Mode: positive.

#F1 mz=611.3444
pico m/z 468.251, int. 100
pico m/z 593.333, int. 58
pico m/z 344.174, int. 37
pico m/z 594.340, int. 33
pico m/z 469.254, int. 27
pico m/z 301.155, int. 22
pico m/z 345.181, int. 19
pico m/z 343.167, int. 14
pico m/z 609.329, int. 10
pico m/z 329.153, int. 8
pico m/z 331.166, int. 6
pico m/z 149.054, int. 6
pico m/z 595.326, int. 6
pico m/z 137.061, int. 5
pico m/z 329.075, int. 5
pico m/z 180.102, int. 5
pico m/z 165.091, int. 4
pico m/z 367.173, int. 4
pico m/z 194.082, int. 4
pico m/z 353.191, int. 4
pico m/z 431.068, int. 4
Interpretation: C33H47N4O7+; most likely C33H46N4O7 as [M+H]+. No structure assigned. Class: Tetrapyrroles and derivatives. (p = 0.96). Elutes at 4.0 min.
Peak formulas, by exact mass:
  165.091 C10H13O2+
  180.102 C10H14NO2+
  194.082 C10H12NO3+
  301.155 C17H21N2O3+
  331.166 C18H23N2O4+
  343.167 C19H23N2O4+
  344.174 C19H24N2O4+•
  345.181 C19H25N2O4+
  468.251 C26H34N3O5+
  593.333 C33H45N4O6+ (H2O lost)
  594.340 C33H46N4O6+•
Ranked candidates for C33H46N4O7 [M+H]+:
  CCC1C(C=C2NC(Cc3[nH]c(CC4NC(=O)C(C(C)O)=C4C)c(C)c3CCC(=O)O)=C(CCC(=O)O)C2C)NC(=O)C1C: 6%
  CC=C1C(O)NC(Cc2[nH]c(C=c3[nH]c(=C(O)C4NC(=O)C(C)C4CC)c(C)c3CCC(=O)O)c(CCC(=O)O)c2C)C1C: 6%
  other: 88%

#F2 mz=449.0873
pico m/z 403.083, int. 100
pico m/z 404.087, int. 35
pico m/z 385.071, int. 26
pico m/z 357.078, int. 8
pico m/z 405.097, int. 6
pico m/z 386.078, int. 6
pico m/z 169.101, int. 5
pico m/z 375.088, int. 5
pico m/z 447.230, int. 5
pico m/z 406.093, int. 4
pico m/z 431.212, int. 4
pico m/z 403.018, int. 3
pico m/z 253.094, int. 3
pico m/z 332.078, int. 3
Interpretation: C24H17O9+; most likely C24H16O9 as [M+H]+. No structure assigned. (p = 0.96). Elutes at 4.1 min.
Peak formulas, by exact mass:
  357.078 C22H13O5+ (C2H4O4 lost)
  375.088 C22H15O6+ (C2H2O3 lost)
  385.071 C23H13O6+ (CH2O2 + H2O lost)
  403.083 C23H15O7+ (CH2O2 lost)
  405.097 C23H17O7+ (CO2 lost)
Ranked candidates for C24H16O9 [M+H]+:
  CC(C(=O)O)c1c(O)cc2c(c1C(=O)O)C1(OC(=O)c3ccccc31)c1ccc(O)cc1O2: 4%
  11-O-Demethyl-6-deoxypradinone I, Cc1cc2c(c(O)c1C(=O)O)-c1c(cc3c(c1O)C(=O)c1cc(O)cc(O)c1C3=O)CC2O: 4%
  CC(C(=O)O)c1ccc2c(c1C(=O)O)C(=O)OC21c2ccc(O)cc2Oc2cc(O)ccc21: 4%
  other: 88%

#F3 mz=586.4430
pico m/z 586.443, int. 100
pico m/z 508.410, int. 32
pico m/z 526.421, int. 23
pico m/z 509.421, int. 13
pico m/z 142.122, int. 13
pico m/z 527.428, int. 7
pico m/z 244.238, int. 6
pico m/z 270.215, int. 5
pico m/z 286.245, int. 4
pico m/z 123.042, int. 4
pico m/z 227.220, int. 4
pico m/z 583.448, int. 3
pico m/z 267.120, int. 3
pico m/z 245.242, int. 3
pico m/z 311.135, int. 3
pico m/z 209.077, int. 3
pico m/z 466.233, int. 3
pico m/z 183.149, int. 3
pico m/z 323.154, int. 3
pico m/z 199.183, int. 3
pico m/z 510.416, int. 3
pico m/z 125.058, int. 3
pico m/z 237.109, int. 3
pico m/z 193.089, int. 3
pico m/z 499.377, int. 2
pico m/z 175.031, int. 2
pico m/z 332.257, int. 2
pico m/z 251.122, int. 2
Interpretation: No confident match or formula. Elutes at 4.7 min.

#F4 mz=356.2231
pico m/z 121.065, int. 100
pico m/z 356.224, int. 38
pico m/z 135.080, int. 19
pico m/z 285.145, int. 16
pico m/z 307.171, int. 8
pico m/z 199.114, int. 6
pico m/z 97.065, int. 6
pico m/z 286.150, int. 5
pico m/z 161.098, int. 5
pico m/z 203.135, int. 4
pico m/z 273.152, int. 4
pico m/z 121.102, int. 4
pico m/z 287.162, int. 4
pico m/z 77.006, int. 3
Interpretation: The ion is C22H30NO3+. (p = 1.00). Elutes at 5.1 min.
Peak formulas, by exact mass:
  97.065 C6H9O+
  121.102 C9H13+
  135.080 C9H11O+
  307.171 C21H23O2+ (CH7NO lost)
  356.224 C22H30NO3+ (precursor)

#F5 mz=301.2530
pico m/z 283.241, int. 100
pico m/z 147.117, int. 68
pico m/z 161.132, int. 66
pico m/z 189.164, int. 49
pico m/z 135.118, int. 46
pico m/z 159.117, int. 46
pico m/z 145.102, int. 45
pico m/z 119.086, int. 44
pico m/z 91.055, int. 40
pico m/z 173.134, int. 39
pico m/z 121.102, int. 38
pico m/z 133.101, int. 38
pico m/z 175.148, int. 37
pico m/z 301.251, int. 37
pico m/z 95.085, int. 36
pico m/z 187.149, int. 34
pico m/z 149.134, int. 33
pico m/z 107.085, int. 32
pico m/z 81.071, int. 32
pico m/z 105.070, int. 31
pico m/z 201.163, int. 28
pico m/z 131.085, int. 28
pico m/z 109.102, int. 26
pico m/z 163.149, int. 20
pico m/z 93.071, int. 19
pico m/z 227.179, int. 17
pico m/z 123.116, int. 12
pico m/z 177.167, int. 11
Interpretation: The ion is C21H33O+. Class: Steroids and steroid derivatives. (p = 1.00). Elutes at 6.3 min.
Peak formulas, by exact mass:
  81.071 C6H9+
  91.055 C7H7+
  95.085 C7H11+
  105.070 C8H9+
  107.085 C8H11+
  109.102 C8H13+
  119.086 C9H11+
  121.102 C9H13+
  131.085 C10H11+
  133.101 C10H13+
  135.118 C10H15+
  145.102 C11H13+
  147.117 C11H15+
  149.134 C11H17+
  159.117 C12H15+
  161.132 C12H17+
  163.149 C12H19+
  173.134 C13H17+
  175.148 C13H19+
  187.149 C14H19+
  189.164 C14H21+
  227.179 C17H23+ (C4H10O lost)
  283.241 C21H31+ (H2O lost)
  301.251 C21H33O+ (precursor)

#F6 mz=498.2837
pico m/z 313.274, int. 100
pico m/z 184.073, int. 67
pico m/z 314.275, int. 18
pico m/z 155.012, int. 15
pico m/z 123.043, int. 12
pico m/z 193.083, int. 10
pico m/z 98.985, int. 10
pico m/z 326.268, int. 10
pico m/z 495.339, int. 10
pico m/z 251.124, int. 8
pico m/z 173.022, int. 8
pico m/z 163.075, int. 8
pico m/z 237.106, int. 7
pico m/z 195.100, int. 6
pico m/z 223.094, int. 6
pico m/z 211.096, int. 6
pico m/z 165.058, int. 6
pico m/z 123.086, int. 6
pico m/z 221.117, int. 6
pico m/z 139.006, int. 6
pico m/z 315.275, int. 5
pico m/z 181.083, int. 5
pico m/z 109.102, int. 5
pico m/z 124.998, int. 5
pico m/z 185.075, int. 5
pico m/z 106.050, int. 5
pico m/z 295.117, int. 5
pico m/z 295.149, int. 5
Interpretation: The ion is C22H45NO9P+. Class: Glycerophospholipids. (p = 0.99). Elutes at 6.4 min.
Peak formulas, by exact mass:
  98.985 H4O4P+
  106.050 C3H8NO3+
  109.102 C8H13+
  173.022 C3H10O6P+
  184.073 C9H12O4+•
  221.117 C13H17O3+
  313.274 C19H37O3+
  326.268 C19H36NO3+

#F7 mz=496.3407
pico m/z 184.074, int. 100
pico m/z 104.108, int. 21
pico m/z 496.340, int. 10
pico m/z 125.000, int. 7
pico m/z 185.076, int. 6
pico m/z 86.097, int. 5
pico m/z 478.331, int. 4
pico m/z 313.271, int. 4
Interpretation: Level 3: LPC 16:0 | C24H50NO7P | [M+H]+. Elutes at 6.5 min.
Peak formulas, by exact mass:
  86.097 C5H12N+
  104.108 C5H14NO+
  125.000 C2H6O4P+
  184.074 C5H15NO4P+
  478.331 C24H49NO6P+ (H2O lost)
  496.340 C24H51NO7P+ (precursor)

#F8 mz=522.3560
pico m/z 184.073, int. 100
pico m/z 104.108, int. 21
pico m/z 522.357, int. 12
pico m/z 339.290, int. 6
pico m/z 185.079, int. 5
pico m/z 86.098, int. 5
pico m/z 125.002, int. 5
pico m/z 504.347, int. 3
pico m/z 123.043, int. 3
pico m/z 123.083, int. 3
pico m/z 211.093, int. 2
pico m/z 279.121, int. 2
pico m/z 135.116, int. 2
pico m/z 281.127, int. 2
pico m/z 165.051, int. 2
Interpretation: Lipid: LPC 18:1 (C26H52NO7P, [M+H]+). Elutes at 6.7 min.
Peak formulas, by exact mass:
  86.098 C5H12N+
  104.108 C5H14NO+
  184.073 C5H15NO4P+
  339.290 C21H39O3+
  522.357 C26H53NO7P+ (precursor)

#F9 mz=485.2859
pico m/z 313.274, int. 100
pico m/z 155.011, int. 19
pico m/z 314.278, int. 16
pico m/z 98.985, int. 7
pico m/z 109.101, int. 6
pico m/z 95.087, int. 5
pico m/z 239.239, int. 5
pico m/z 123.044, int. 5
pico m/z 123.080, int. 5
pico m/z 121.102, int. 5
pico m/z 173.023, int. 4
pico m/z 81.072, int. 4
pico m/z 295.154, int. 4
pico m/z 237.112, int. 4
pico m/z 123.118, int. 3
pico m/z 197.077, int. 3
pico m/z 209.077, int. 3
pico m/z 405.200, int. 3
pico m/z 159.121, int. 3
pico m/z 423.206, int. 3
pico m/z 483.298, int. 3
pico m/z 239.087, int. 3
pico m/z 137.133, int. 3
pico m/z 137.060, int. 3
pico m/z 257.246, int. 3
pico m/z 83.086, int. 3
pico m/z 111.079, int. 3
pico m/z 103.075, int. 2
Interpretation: Level 3: C22H45O9P | [M+H]+ | LPG 16:0 or isomer. (lysophosphatidylglycerol). Elutes at 6.7 min.
Peak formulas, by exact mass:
  109.101 C8H13+
  155.011 C3H8O5P+
  313.274 C19H37O3+

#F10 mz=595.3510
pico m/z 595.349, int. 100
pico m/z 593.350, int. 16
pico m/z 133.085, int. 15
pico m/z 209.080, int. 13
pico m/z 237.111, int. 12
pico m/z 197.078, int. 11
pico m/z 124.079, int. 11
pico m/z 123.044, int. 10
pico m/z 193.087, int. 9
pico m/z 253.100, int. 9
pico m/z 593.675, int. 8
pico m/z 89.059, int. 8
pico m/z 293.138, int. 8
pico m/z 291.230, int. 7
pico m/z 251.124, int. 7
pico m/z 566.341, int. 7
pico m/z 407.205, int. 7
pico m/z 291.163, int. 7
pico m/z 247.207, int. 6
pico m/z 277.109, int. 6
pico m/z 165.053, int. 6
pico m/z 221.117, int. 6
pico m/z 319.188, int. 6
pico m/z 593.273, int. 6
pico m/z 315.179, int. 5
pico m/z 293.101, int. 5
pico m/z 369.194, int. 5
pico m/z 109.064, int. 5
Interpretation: Unknown. Elutes at 6.8 min.

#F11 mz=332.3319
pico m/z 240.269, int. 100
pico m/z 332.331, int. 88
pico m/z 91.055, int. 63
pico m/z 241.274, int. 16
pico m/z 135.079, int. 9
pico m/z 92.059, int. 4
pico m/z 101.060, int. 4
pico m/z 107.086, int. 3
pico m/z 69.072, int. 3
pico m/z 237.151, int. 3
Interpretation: Benzyl-dimethyl-tetradecylammonium, CCCCCCCCCCCCCC[N+](C)(C)Cc1ccccc1 or a close isomer (C23H42N, [M]+). Class: Benzene and substituted derivatives. (p = 0.96). Elutes at 7.1 min.
Peak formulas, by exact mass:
  91.055 C7H7+
  240.269 C16H34N+ (C7H8 lost)
  332.331 C23H42N+ (precursor)
Ranked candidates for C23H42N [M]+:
  Benzyl-dimethyl-tetradecylammonium, CCCCCCCCCCCCCC[N+](C)(C)Cc1ccccc1: 96%
  other: 4%

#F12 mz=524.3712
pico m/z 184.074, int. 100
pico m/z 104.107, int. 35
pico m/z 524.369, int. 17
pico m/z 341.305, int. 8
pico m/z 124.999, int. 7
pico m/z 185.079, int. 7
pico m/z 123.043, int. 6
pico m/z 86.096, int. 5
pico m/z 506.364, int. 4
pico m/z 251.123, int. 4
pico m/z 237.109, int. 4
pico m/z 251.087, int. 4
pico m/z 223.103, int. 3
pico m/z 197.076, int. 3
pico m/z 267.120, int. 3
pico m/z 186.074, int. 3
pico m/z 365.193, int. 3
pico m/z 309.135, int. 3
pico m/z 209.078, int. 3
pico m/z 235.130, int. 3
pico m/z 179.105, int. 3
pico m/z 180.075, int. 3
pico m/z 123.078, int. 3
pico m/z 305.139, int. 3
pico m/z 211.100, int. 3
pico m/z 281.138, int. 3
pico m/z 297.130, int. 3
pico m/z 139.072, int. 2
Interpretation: Fragments are those of a lysophosphatidylcholine. Mass fits LPC 18:0, C26H54NO7P, as [M+H]+. Elutes at 7.2 min.
Peak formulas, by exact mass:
  86.096 C5H12N+
  104.107 C5H14NO+
  124.999 C2H6O4P+
  184.074 C5H15NO4P+
  341.305 C21H41O3+
  506.364 C26H53NO6P+ (H2O lost)
  524.369 C26H55NO7P+ (precursor)

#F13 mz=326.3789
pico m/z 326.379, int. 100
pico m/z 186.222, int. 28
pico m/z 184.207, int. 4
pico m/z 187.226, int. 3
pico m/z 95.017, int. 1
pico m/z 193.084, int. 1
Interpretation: Didecyl-dimethylammonium, CCCCCCCCCC[N+](C)(C)CCCCCCCCCC or a close isomer (C22H48N, [M]+). Class: Organonitrogen compounds. (p = 0.96). Elutes at 7.4 min.
Peak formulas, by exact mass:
  184.207 C12H26N+
  186.222 C12H28N+
  326.379 C22H48N+ (precursor)
Ranked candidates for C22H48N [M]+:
  Didecyl-dimethylammonium, CCCCCCCCCC[N+](C)(C)CCCCCCCCCC: 96%
  other: 4%

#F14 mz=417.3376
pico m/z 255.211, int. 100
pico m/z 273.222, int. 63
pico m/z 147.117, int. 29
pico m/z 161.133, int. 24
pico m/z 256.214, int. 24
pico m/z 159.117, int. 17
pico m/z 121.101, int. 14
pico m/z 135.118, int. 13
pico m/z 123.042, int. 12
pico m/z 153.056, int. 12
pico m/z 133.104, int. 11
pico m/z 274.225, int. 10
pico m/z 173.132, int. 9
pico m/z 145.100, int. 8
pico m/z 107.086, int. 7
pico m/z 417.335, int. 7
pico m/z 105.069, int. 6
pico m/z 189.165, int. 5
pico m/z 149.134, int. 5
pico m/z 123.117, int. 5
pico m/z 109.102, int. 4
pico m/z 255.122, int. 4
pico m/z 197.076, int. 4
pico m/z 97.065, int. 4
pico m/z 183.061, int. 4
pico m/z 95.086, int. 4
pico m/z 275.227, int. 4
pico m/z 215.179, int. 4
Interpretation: Tentative: Tigogenin (C27H44O3, [M+H]+), CC1CCC2(OC1)OC1CC3C4CCC5CC(O)CCC5(C)C4CCC3(C)C1C2C, or a close isomer. Class: Lipids and lipid-like molecules / Prenol lipids. Elutes at 8.4 min.
Peak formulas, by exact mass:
  95.086 C7H11+
  105.069 C8H9+
  107.086 C8H11+
  109.102 C8H13+
  121.101 C9H13+
  123.117 C9H15+
  147.117 C11H15+
  149.134 C11H17+
  159.117 C12H15+
  161.133 C12H17+
  173.132 C13H17+
  255.211 C19H27+
  273.222 C19H29O+
  417.335 C27H45O3+ (precursor)

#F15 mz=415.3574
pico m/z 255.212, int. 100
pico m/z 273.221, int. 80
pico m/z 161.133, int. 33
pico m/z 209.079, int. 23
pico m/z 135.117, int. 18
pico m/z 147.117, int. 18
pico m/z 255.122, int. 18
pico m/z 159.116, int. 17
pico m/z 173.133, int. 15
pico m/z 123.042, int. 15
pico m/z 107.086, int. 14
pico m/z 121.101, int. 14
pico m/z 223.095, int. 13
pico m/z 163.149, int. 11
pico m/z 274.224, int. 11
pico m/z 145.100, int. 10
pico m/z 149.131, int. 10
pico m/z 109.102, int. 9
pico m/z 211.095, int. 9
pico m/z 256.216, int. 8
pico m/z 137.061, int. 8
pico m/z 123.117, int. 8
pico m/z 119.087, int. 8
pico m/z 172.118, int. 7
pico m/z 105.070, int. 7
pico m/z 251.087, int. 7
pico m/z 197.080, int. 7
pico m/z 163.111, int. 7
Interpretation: The ion is C28H47O2+. Class: Steroids and steroid derivatives. (p = 0.97). Elutes at 8.5 min.
Peak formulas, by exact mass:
  105.070 C8H9+
  107.086 C8H11+
  109.102 C8H13+
  119.087 C9H11+
  121.101 C9H13+
  123.117 C9H15+
  135.117 C10H15+
  147.117 C11H15+
  161.133 C12H17+
  163.111 C11H15O+
  163.149 C12H19+
  173.133 C13H17+
  255.212 C19H27+
  273.221 C19H29O+
Ranked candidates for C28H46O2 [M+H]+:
  Cholesterol Formate, CC(C)CCCC(C)C1CCC2C3CC=C4CC(OC=O)CCC4(C)C3CCC12C: 21%
  CCC(C)CCC1=C(C)C2C(CC3C4CCC5CC(O)CCC5(C)C4CCC32C)O1: 4%
  other: 75%

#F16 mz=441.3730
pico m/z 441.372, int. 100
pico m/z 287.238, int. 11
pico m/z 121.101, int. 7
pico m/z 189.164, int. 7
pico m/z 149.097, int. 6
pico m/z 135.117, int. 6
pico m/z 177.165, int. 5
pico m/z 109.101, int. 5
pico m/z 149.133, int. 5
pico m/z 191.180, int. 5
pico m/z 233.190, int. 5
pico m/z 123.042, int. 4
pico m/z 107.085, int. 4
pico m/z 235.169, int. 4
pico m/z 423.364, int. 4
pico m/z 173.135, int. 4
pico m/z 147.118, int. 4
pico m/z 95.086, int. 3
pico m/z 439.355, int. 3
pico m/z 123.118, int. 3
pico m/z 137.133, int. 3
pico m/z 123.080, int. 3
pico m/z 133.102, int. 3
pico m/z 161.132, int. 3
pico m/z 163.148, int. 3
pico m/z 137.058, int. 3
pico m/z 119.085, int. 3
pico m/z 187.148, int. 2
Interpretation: C30H48O2, [M+H]+: 11-oxo-alpha-amyrin or an isomer (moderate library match). CC1CCC2(C)CCC3(C)C(=CC(=O)C4C5(C)CCC(O)C(C)(C)C5CCC43C)C2C1C. (Lipids and lipid-like molecules / Prenol lipids). Elutes at 8.7 min.
Peak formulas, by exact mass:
  95.086 C7H11+
  107.085 C8H11+
  109.101 C8H13+
  119.085 C9H11+
  121.101 C9H13+
  123.118 C9H15+
  133.102 C10H13+
  135.117 C10H15+
  137.133 C10H17+
  149.097 C10H13O+
  149.133 C11H17+
  161.132 C12H17+
  163.148 C12H19+
  177.165 C13H21+
  187.148 C14H19+
  189.164 C14H21+
  191.180 C14H23+
  233.190 C16H25O+
  235.169 C15H23O2+
  287.238 C20H31O+
  423.364 C30H47O+ (H2O lost)
  441.372 C30H49O2+ (precursor)

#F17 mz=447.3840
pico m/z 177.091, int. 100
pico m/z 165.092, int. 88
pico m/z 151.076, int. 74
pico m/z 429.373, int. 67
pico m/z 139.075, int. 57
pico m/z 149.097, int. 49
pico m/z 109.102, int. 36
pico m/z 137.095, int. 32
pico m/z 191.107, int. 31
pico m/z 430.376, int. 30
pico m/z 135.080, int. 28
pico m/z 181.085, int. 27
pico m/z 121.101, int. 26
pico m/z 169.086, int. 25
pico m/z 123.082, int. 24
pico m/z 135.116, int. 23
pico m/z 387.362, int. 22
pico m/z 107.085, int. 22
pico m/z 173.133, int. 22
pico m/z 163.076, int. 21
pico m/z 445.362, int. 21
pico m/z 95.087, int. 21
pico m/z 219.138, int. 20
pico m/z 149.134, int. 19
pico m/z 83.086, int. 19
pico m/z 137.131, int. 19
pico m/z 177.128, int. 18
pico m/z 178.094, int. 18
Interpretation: The ion is C29H51O3+. Class: Prenol lipids. (p = 1.00). Elutes at 9.0 min.
Peak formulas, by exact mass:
  83.086 C6H11+
  95.087 C7H11+
  107.085 C8H11+
  109.102 C8H13+
  121.101 C9H13+
  135.080 C9H11O+
  135.116 C10H15+
  139.075 C8H11O2+
  149.097 C10H13O+
  149.134 C11H17+
  151.076 C9H11O2+
  163.076 C10H11O2+
  165.092 C10H13O2+
  169.086 C9H13O3+
  173.133 C13H17+
  177.091 C11H13O2+
  177.128 C12H17O+
  191.107 C12H15O2+
  219.138 C14H19O2+
  387.362 C27H47O+ (C2H4O2 lost)
  429.373 C29H49O2+ (H2O lost)

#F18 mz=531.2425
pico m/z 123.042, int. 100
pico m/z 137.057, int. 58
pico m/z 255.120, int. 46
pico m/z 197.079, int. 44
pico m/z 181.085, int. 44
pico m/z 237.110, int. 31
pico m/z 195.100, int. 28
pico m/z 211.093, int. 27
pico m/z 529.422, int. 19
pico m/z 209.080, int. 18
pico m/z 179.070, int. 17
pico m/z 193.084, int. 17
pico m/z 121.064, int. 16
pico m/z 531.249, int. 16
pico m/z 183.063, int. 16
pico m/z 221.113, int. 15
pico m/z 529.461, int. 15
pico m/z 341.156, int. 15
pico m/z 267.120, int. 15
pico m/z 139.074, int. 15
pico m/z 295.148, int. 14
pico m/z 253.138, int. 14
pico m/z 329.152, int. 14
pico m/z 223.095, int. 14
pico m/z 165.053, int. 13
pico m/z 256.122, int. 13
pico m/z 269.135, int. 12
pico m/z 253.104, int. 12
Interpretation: No annotation. Elutes at 10.2 min.

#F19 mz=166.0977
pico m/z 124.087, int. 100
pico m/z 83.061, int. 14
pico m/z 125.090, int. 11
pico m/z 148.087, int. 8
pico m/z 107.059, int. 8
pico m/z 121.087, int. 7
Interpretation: C8H12N3O+; most likely C8H11N3O as [M+H]+. No structure assigned. (p = 1.00). Elutes at 12.2 min.
Peak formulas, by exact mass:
  83.061 C4H7N2+ (C4H5NO lost)
  124.087 C6H10N3+ (C2H2O lost)
  148.087 C8H10N3+ (H2O lost)

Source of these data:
Source: Ceratotherium simum simum
MS platform: maXis
Study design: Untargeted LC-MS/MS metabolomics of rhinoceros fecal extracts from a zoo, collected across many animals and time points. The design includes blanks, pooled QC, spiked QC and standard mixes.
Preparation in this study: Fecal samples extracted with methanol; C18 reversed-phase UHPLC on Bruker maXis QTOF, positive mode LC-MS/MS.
Run details: material: feces; method: C18 UHPLC, Bruker maXis QTOF, positive mode; extract: methanol
Study: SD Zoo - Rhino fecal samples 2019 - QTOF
